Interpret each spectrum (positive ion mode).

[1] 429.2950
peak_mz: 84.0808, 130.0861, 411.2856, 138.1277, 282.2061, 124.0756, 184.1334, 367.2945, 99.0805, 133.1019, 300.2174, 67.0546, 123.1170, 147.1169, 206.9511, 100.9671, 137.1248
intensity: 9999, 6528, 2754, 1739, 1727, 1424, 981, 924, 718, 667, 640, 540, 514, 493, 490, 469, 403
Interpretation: C22H41N2O6+ fits the precursor and fragments; [M+H]+ of C22H40N2O6. Structure not assigned. RT = 3.9 min.
Peaks:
- 67.0546 = C5H7+
- 84.0808 = C5H10N+
- 99.0805 = C6H11O+
- 123.1170 = C9H15+
- 124.0756 = C7H10NO+
- 130.0861 = C6H12NO2+
- 138.1277 = C9H16N+
- 184.1334 = C10H18NO2+
- 282.2061 = C16H28NO3+
- 300.2174 = C16H30NO4+
- 367.2945 = C21H39N2O3+
- 411.2856 = C22H39N2O5+

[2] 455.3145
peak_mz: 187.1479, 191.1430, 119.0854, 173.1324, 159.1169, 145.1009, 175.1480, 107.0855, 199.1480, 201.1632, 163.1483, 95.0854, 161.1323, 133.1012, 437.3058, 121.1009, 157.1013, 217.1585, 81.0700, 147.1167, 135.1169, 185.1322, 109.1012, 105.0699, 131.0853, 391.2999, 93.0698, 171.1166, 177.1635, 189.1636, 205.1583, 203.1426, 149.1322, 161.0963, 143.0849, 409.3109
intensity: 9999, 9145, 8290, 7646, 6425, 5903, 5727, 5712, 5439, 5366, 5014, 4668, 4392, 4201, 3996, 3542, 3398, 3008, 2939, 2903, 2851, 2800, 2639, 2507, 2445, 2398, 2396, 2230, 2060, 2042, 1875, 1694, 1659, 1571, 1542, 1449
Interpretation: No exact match. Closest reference: Asiatic Acid, CC1CCC2(C(=O)O)CCC3(C)C(=CCC4C5(C)CC(O)C(O)C(C)(CO)C5CCC43C)C2C1C ([M+H-H2O]+ 471.3469), shifted by -16.0313 (-CH4). Ion formula C29H43O4+. The scaffold is a hypothesis. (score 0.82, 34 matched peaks). RT = 3.9 min.
Peaks:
- 81.0700 = C6H9+
- 93.0698 = C7H9+
- 95.0854 = C7H11+
- 105.0699 = C8H9+
- 107.0855 = C8H11+
- 109.1012 = C8H13+
- 119.0854 = C9H11+
- 131.0853 = C10H11+
- 143.0849 = C11H11+
- 149.1322 = C11H17+
- 157.1013 = C12H13+
- 159.1169 = C12H15+
- 161.1323 = C12H17+
- 163.1483 = C12H19+
- 171.1166 = C13H15+
- 173.1324 = C13H17+
- 175.1480 = C13H19+
- 177.1635 = C13H21+
- 185.1322 = C14H17+
- 187.1479 = C14H19+
- 189.1636 = C14H21+
- 191.1430 = C13H19O+
- 199.1480 = C15H19+
- 201.1632 = C15H21+
- 203.1426 = C14H19O+
- 205.1583 = C14H21O+
- 391.2999 = C28H39O+
- 409.3109 = C28H41O2+
- 437.3058 = C29H41O3+

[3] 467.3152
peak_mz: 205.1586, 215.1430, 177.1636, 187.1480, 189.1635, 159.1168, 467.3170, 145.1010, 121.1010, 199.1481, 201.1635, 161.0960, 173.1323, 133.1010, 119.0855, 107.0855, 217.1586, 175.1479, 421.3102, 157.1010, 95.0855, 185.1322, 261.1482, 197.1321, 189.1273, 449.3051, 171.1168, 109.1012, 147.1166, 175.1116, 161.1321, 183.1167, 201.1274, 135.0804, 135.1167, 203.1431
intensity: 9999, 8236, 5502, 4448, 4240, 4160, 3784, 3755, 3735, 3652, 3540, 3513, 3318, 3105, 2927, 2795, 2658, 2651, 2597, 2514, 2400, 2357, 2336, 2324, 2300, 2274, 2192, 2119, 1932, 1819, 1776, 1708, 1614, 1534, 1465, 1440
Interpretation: The ion is C30H43O4+. (p = 1.00). RT = 4.0 min.
Peaks:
- 95.0855 = C7H11+
- 107.0855 = C8H11+
- 109.1012 = C8H13+
- 119.0855 = C9H11+
- 135.0804 = C9H11O+
- 157.1010 = C12H13+
- 159.1168 = C12H15+
- 161.0960 = C11H13O+
- 161.1321 = C12H17+
- 171.1168 = C13H15+
- 173.1323 = C13H17+
- 175.1116 = C12H15O+
- 175.1479 = C13H19+
- 177.1636 = C13H21+
- 183.1167 = C14H15+
- 185.1322 = C14H17+
- 187.1480 = C14H19+
- 189.1273 = C13H17O+
- 189.1635 = C14H21+
- 197.1321 = C15H17+
- 199.1481 = C15H19+
- 201.1274 = C14H17O+
- 201.1635 = C15H21+
- 203.1431 = C14H19O+
- 205.1586 = C14H21O+
- 215.1430 = C15H19O+
- 217.1586 = C15H21O+
- 261.1482 = C16H21O3+
- 421.3102 = C29H41O2+
- 449.3051 = C30H41O3+
- 467.3170 = C30H43O4+ precursor

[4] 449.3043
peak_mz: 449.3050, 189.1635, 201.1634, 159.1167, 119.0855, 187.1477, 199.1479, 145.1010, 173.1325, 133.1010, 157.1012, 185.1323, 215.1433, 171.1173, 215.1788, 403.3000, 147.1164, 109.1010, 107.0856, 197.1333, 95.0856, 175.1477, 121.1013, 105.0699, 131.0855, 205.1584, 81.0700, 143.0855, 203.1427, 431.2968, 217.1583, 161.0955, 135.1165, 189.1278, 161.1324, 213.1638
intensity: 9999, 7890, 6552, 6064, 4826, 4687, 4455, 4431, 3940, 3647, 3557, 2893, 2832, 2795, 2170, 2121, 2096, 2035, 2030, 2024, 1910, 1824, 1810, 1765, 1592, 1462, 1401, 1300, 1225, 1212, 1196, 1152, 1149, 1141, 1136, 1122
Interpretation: Level 3: related to the [M+H-H2O]+ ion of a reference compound, C=C(C)C1CCC2(C(=O)O)CCC3(C)C(CCC4C5(C)CCC(=O)C(C)(C)C5C(O)CC43C)C12, with -H4 (-4.0313 Da). That gives C30H41O3+. The scaffold is a hypothesis. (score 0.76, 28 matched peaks) May be an in-source fragment of scan 3. RT = 4.0 min.
Peaks:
- 81.0700 = C6H9+
- 105.0699 = C8H9+
- 107.0856 = C8H11+
- 109.1010 = C8H13+
- 119.0855 = C9H11+
- 131.0855 = C10H11+
- 143.0855 = C11H11+
- 157.1012 = C12H13+
- 159.1167 = C12H15+
- 161.1324 = C12H17+
- 171.1173 = C13H15+
- 173.1325 = C13H17+
- 175.1477 = C13H19+
- 185.1323 = C14H17+
- 187.1477 = C14H19+
- 189.1278 = C13H17O+
- 189.1635 = C14H21+
- 197.1333 = C15H17+
- 199.1479 = C15H19+
- 201.1634 = C15H21+
- 205.1584 = C14H21O+
- 213.1638 = C16H21+
- 215.1433 = C15H19O+
- 215.1788 = C16H23+
- 403.3000 = C29H39O+
- 449.3050 = C30H41O3+ precursor

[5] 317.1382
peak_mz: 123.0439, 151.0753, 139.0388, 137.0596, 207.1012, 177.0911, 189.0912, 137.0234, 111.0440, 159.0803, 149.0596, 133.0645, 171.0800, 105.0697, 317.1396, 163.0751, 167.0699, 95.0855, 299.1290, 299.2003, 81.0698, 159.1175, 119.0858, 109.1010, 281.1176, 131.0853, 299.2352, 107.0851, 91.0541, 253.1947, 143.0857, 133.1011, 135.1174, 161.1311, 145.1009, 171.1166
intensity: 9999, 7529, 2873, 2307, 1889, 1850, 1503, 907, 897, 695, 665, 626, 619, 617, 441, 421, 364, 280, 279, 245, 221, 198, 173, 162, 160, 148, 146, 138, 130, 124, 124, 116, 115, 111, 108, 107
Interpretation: The ion is C18H21O5+. (p = 1.00). RT = 4.1 min.
Peaks:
- 105.0697 = C8H9+
- 111.0440 = C6H7O2+
- 123.0439 = C7H7O2+
- 133.0645 = C9H9O+
- 137.0234 = C7H5O3+
- 137.0596 = C8H9O2+
- 139.0388 = C7H7O3+
- 149.0596 = C9H9O2+
- 151.0753 = C9H11O2+
- 159.0803 = C11H11O+
- 163.0751 = C10H11O2+
- 171.0800 = C12H11O+
- 177.0911 = C11H13O2+
- 189.0912 = C12H13O2+
- 207.1012 = C12H15O3+
- 317.1396 = C18H21O5+ precursor

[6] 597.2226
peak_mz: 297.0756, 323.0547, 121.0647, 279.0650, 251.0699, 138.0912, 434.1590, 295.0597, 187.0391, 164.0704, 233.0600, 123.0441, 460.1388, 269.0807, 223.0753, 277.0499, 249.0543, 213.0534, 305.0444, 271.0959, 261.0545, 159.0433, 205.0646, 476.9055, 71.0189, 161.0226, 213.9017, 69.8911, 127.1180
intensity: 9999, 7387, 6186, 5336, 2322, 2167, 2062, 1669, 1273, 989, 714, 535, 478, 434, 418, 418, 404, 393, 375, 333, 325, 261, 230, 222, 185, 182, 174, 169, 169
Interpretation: Ion C34H33N2O8+, likely [M+H]+ of C34H32N2O8; structure open. (p = 1.00). RT = 4.1 min.
Peaks:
- 121.0647 = C8H9O+
- 123.0441 = C7H7O2+
- 138.0912 = C8H12NO+
- 164.0704 = C9H10NO2+
- 187.0391 = C11H7O3+
- 223.0753 = C15H11O2+
- 233.0600 = C16H9O2+
- 249.0543 = C16H9O3+
- 251.0699 = C16H11O3+
- 269.0807 = C16H13O4+
- 277.0499 = C17H9O4+
- 279.0650 = C17H11O4+
- 295.0597 = C17H11O5+
- 297.0756 = C17H13O5+
- 323.0547 = C18H11O6+
- 434.1590 = C25H24NO6+
- 460.1388 = C26H22NO7+
Chance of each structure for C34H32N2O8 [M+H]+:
- O=C(C=Cc1cc(O)c2c(c1)C(C(=O)NCCc1ccc(O)cc1)C(c1ccc(O)c(O)c1)O2)NCCc1ccc(O)cc1: 49%
- other: 51%

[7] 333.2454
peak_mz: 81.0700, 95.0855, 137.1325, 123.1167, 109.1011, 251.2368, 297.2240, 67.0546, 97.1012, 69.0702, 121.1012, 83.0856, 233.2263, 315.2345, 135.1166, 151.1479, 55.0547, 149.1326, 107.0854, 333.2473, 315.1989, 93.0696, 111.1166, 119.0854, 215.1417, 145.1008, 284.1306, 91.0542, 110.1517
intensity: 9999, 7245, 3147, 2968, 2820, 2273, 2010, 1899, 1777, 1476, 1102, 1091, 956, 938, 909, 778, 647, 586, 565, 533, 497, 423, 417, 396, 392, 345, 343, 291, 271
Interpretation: Formula C18H36O3S ([M+H]+), rings plus double bonds: 1. No structure assigned. RT = 4.1 min.
Peaks:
- 55.0547 = C4H7+
- 67.0546 = C5H7+
- 69.0702 = C5H9+
- 81.0700 = C6H9+
- 83.0856 = C6H11+
- 93.0696 = C7H9+
- 95.0855 = C7H11+
- 97.1012 = C7H13+
- 107.0854 = C8H11+
- 109.1011 = C8H13+
- 111.1166 = C8H15+
- 123.1167 = C9H15+
- 137.1325 = C10H17+
- 149.1326 = C11H17+
- 151.1479 = C11H19+
- 233.2263 = C17H29+
- 251.2368 = C17H31O+
- 297.2240 = C18H33OS+
- 315.2345 = C18H35O2S+
- 333.2473 = C18H37O3S+ precursor

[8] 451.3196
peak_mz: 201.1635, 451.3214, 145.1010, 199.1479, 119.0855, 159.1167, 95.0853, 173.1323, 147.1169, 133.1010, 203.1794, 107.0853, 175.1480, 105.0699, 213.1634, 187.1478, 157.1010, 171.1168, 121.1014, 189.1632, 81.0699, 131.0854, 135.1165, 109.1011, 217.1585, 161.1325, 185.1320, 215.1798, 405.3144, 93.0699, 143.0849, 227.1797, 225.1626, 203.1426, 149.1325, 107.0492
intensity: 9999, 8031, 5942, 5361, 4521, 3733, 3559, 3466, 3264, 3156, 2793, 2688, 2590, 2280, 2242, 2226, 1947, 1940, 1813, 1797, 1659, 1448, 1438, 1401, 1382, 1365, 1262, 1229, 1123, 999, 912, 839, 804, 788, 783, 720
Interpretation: The ion is C30H43O3+. (p = 1.00). RT = 4.1 min.
Peaks:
- 81.0699 = C6H9+
- 93.0699 = C7H9+
- 95.0853 = C7H11+
- 105.0699 = C8H9+
- 107.0492 = C7H7O+
- 107.0853 = C8H11+
- 109.1011 = C8H13+
- 119.0855 = C9H11+
- 131.0854 = C10H11+
- 143.0849 = C11H11+
- 149.1325 = C11H17+
- 157.1010 = C12H13+
- 159.1167 = C12H15+
- 161.1325 = C12H17+
- 171.1168 = C13H15+
- 173.1323 = C13H17+
- 175.1480 = C13H19+
- 185.1320 = C14H17+
- 187.1478 = C14H19+
- 189.1632 = C14H21+
- 199.1479 = C15H19+
- 201.1635 = C15H21+
- 203.1426 = C14H19O+
- 203.1794 = C15H23+
- 213.1634 = C16H21+
- 215.1798 = C16H23+
- 217.1585 = C15H21O+
- 227.1797 = C17H23+
- 405.3144 = C29H41O+
- 451.3214 = C30H43O3+ precursor

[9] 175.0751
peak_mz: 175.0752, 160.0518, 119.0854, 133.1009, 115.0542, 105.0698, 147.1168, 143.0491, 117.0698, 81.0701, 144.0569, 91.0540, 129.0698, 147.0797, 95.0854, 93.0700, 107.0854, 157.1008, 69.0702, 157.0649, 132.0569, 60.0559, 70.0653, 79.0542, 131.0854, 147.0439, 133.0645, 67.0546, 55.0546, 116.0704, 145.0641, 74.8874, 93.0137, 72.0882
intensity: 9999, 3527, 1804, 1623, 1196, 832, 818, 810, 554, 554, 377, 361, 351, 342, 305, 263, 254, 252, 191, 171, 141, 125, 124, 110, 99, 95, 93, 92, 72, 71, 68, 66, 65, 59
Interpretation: The ion is C11H11O2+. (p = 1.00). RT = 4.1 min.
Peaks:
- 91.0540 = C7H7+
- 93.0700 = C7H9+
- 105.0698 = C8H9+
- 115.0542 = C9H7+
- 117.0698 = C9H9+
- 119.0854 = C9H11+
- 129.0698 = C10H9+
- 143.0491 = C10H7O+
- 144.0569 = C10H8O+•
- 147.0797 = C10H11O+
- 157.0649 = C11H9O+
- 160.0518 = C10H8O2+•
- 175.0752 = C11H11O2+ precursor
Chance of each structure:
- Dehydrozingerone, COc1cc(C=CC(C)=O)ccc1O as [M+H-H2O]+: 27%
- 8-Methoxynaphthalene-1-ol, COc1cccc2cccc(O)c12 as [M+H]+: 6%
- other: 67%

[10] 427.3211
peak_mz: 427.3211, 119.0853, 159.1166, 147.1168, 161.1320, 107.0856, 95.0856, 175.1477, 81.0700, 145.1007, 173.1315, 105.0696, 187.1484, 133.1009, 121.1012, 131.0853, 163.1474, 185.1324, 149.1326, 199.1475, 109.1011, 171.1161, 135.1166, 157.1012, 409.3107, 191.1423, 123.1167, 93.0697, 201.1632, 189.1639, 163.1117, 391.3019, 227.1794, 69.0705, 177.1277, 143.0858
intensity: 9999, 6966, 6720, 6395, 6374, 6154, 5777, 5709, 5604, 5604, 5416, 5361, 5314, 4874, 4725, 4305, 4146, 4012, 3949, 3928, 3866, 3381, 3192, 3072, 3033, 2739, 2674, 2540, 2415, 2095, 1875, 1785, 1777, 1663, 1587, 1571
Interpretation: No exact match. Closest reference: Asiatic Acid, CC1CCC2(C(=O)O)CCC3(C)C(=CCC4C5(C)CC(O)C(O)C(C)(CO)C5CCC43C)C2C1C ([M+H-H2O]+ 471.3469), shifted by -44.0262 (-C2H4O). That gives C28H43O3+. Treat the relationship as a lead only. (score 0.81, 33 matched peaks). RT = 4.2 min.
Peaks:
- 69.0705 = C5H9+
- 81.0700 = C6H9+
- 93.0697 = C7H9+
- 95.0856 = C7H11+
- 105.0696 = C8H9+
- 107.0856 = C8H11+
- 109.1011 = C8H13+
- 119.0853 = C9H11+
- 131.0853 = C10H11+
- 143.0858 = C11H11+
- 149.1326 = C11H17+
- 157.1012 = C12H13+
- 159.1166 = C12H15+
- 161.1320 = C12H17+
- 163.1474 = C12H19+
- 171.1161 = C13H15+
- 173.1315 = C13H17+
- 175.1477 = C13H19+
- 187.1484 = C14H19+
- 189.1639 = C14H21+
- 191.1423 = C13H19O+
- 199.1475 = C15H19+
- 201.1632 = C15H21+
- 409.3107 = C28H41O2+
- 427.3211 = C28H43O3+ precursor

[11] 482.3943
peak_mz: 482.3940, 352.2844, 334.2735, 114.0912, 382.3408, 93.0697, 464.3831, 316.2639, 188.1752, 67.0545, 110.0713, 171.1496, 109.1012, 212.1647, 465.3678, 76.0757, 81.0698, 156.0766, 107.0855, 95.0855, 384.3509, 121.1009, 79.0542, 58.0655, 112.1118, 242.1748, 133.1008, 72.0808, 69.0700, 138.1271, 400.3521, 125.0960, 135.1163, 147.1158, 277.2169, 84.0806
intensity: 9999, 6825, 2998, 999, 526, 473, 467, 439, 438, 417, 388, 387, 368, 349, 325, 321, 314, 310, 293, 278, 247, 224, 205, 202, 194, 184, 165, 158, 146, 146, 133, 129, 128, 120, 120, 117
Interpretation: C27H52N3O4+ fits the precursor and fragments; [M+H]+ of C27H51N3O4. Structure not assigned. RT = 4.2 min.
Peaks:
- 67.0545 = C5H7+
- 76.0757 = C3H10NO+
- 81.0698 = C6H9+
- 93.0697 = C7H9+
- 95.0855 = C7H11+
- 107.0855 = C8H11+
- 109.1012 = C8H13+
- 110.0713 = C5H8N3+
- 114.0912 = C6H12NO+
- 156.0766 = C6H10N3O2+
- 171.1496 = C9H19N2O+
- 188.1752 = C9H22N3O+
- 212.1647 = C12H22NO2+
- 334.2735 = C21H36NO2+
- 352.2844 = C21H38NO3+
- 464.3831 = C27H50N3O3+
- 465.3678 = C27H49N2O4+
- 482.3940 = C27H52N3O4+ precursor

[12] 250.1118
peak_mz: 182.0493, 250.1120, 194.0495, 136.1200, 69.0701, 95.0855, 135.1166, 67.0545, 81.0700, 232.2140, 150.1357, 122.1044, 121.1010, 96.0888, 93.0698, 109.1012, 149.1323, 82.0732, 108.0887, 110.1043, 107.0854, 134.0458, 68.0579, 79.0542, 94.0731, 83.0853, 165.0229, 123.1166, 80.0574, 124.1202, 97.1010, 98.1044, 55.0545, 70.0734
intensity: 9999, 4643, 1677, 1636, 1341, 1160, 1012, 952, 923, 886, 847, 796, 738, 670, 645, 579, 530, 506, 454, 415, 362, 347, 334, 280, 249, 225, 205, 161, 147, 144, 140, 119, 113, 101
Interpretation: Ion C11H16N5S+, likely [M+H]+ of C11H15N5S; structure open. (p = 0.93). RT = 4.2 min.
Peaks:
- 67.0545 = C5H7+
- 69.0701 = C5H9+
- 81.0700 = C6H9+
- 93.0698 = C7H9+
- 95.0855 = C7H11+
- 109.1012 = C8H13+
- 182.0493 = C6H8N5S+
- 194.0495 = C7H8N5S+
- 250.1120 = C11H16N5S+ precursor
Chance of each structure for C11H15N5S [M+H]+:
- N-(3-methylbut-2-enyl)-2-methylsulfanyl-7H-purin-6-amine, CSc1nc(NCC=C(C)C)c2[nH]cnc2n1: 52%
- other: 48%

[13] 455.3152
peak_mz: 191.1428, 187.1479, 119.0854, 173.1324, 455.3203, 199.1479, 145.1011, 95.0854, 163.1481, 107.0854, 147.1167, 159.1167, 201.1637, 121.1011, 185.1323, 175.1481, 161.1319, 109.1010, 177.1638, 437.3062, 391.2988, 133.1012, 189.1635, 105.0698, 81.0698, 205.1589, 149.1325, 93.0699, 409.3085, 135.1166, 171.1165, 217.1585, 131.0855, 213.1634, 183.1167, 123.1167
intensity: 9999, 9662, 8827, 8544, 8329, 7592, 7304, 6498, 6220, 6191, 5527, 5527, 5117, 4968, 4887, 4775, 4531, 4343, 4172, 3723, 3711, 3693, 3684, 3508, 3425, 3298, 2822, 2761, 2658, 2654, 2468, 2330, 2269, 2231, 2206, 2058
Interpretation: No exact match. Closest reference: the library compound, C=C(C)C1CCC2(C(=O)O)CCC3(C)C(CCC4C5(C)CCC(=O)C(C)(C)C5C(O)CC43C)C12 ([M+H]+ 471.3469), shifted by -16.0313 (-CH4). So [M+H]+ of C29H42O4. Treat the relationship as a lead only. RT = 4.3 min.
Peaks:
- 81.0698 = C6H9+
- 93.0699 = C7H9+
- 95.0854 = C7H11+
- 105.0698 = C8H9+
- 107.0854 = C8H11+
- 109.1010 = C8H13+
- 119.0854 = C9H11+
- 123.1167 = C9H15+
- 131.0855 = C10H11+
- 149.1325 = C11H17+
- 159.1167 = C12H15+
- 161.1319 = C12H17+
- 163.1481 = C12H19+
- 171.1165 = C13H15+
- 173.1324 = C13H17+
- 175.1481 = C13H19+
- 177.1638 = C13H21+
- 183.1167 = C14H15+
- 185.1323 = C14H17+
- 187.1479 = C14H19+
- 189.1635 = C14H21+
- 199.1479 = C15H19+
- 201.1637 = C15H21+
- 205.1589 = C14H21O+
- 213.1634 = C16H21+
- 217.1585 = C15H21O+
- 391.2988 = C28H39O+
- 437.3062 = C29H41O3+
- 455.3203 = C29H43O4+ precursor

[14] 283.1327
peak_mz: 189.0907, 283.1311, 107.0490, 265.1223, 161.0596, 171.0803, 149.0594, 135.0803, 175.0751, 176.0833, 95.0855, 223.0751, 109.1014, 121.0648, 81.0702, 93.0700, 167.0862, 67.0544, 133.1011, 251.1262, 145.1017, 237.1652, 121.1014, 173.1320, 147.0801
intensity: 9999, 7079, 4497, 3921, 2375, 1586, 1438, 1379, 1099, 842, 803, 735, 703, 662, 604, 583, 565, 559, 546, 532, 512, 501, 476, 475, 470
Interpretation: The ion is C18H19O3+. (p = 1.00). RT = 4.4 min.
Peaks:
- 67.0544 = C5H7+
- 81.0702 = C6H9+
- 93.0700 = C7H9+
- 95.0855 = C7H11+
- 107.0490 = C7H7O+
- 109.1014 = C8H13+
- 121.0648 = C8H9O+
- 135.0803 = C9H11O+
- 147.0801 = C10H11O+
- 149.0594 = C9H9O2+
- 161.0596 = C10H9O2+
- 167.0862 = C13H11+
- 171.0803 = C12H11O+
- 175.0751 = C11H11O2+
- 189.0907 = C12H13O2+
- 223.0751 = C15H11O2+
- 265.1223 = C18H17O2+
- 283.1311 = C18H19O3+ precursor

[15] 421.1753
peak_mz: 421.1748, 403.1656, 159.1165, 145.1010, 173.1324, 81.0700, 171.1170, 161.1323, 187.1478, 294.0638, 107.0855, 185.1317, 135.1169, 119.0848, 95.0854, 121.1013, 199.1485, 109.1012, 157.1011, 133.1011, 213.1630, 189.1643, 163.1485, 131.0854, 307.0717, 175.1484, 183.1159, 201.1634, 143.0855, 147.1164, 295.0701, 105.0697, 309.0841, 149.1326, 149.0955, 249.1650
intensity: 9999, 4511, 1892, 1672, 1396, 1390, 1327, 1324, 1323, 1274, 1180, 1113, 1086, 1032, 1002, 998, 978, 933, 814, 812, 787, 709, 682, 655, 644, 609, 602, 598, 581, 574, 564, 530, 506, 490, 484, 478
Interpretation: Best formula C24H24N2O5 as [M+H]+; not identified further. RT = 4.4 min.
Peaks:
- 81.0700 = C6H9+
- 95.0854 = C7H11+
- 105.0697 = C8H9+
- 107.0855 = C8H11+
- 109.1012 = C8H13+
- 119.0848 = C9H11+
- 131.0854 = C10H11+
- 143.0855 = C11H11+
- 149.0955 = C10H13O+
- 149.1326 = C11H17+
- 157.1011 = C12H13+
- 159.1165 = C12H15+
- 161.1323 = C12H17+
- 163.1485 = C12H19+
- 171.1170 = C13H15+
- 173.1324 = C13H17+
- 175.1484 = C13H19+
- 183.1159 = C14H15+
- 185.1317 = C14H17+
- 187.1478 = C14H19+
- 199.1485 = C15H19+
- 213.1630 = C16H21+
- 294.0638 = C16H10N2O4+•
- 307.0717 = C17H11N2O4+
- 403.1656 = C24H23N2O4+
- 421.1748 = C24H25N2O5+ precursor

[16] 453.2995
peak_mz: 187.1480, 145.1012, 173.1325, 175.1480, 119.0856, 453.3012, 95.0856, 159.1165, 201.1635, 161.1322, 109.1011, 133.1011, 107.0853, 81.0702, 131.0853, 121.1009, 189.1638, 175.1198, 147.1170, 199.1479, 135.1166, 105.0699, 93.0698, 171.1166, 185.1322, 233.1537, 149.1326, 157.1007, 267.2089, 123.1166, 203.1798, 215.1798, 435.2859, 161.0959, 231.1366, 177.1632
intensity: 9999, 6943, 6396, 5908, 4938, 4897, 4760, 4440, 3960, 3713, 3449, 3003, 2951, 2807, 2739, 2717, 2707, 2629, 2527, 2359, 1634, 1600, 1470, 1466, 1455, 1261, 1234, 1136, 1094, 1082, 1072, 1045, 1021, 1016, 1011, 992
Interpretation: The ion is C29H41O4+. (p = 1.00). RT = 4.5 min.
Peaks:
- 81.0702 = C6H9+
- 93.0698 = C7H9+
- 95.0856 = C7H11+
- 105.0699 = C8H9+
- 107.0853 = C8H11+
- 109.1011 = C8H13+
- 119.0856 = C9H11+
- 123.1166 = C9H15+
- 131.0853 = C10H11+
- 149.1326 = C11H17+
- 157.1007 = C12H13+
- 159.1165 = C12H15+
- 161.0959 = C11H13O+
- 161.1322 = C12H17+
- 171.1166 = C13H15+
- 173.1325 = C13H17+
- 175.1480 = C13H19+
- 177.1632 = C13H21+
- 185.1322 = C14H17+
- 187.1480 = C14H19+
- 189.1638 = C14H21+
- 199.1479 = C15H19+
- 201.1635 = C15H21+
- 203.1798 = C15H23+
- 215.1798 = C16H23+
- 233.1537 = C15H21O2+
- 453.3012 = C29H41O4+ precursor

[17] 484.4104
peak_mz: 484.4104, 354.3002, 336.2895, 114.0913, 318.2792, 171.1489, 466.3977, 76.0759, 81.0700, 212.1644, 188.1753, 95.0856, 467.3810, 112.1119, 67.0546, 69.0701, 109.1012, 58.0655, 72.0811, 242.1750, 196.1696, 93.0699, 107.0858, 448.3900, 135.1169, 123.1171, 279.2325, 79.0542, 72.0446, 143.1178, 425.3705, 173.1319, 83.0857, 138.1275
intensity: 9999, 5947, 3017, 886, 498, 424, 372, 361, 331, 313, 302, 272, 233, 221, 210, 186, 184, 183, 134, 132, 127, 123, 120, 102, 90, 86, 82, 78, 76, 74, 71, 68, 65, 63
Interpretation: Ion formula probably C27H54N3O4+. (p = 0.84). RT = 4.5 min.
Peaks:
- 76.0759 = C3H10NO+
- 81.0700 = C6H9+
- 95.0856 = C7H11+
- 114.0913 = C6H12NO+
- 171.1489 = C9H19N2O+
- 188.1753 = C9H22N3O+
- 212.1644 = C12H22NO2+
- 336.2895 = C21H38NO2+
- 354.3002 = C21H40NO3+
- 484.4104 = C27H54N3O4+ precursor

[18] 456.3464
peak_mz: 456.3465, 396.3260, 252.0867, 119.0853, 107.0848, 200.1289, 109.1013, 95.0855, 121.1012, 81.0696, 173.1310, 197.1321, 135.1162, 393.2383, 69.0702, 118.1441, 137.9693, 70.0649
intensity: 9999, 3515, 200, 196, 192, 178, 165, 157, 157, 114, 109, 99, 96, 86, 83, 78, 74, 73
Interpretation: The ion is C29H46NO3+. Likely class: Steroids and steroid derivatives. (p = 0.98). RT = 4.5 min.
Peaks:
- 95.0855 = C7H11+
- 107.0848 = C8H11+
- 109.1013 = C8H13+
- 119.0853 = C9H11+
- 200.1289 = C10H18NO3+
- 396.3260 = C27H42NO+
- 456.3465 = C29H46NO3+ precursor
Chance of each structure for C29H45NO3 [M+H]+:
- CC(=O)OC1CCC2(C)C(C1)C(=O)CC1C3CCC4C(C)C5CCC(C)CN5CC4C3CC12: 11%
- CC(=O)OC1CC(C)CN2C3CC4C5CC=C6CC(O)CCC6(C)C5CCC4(C)C3C(C)C12: 4%
- CC(=O)OC1CC2C3CC=C4CC(O)CCC4(C)C3CCC2(C)C1C(C)C1=NCC(C)CC1: 4%
- other: 81%

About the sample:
Source given for the study: environmental samples
MS platform: Q Exactive
Run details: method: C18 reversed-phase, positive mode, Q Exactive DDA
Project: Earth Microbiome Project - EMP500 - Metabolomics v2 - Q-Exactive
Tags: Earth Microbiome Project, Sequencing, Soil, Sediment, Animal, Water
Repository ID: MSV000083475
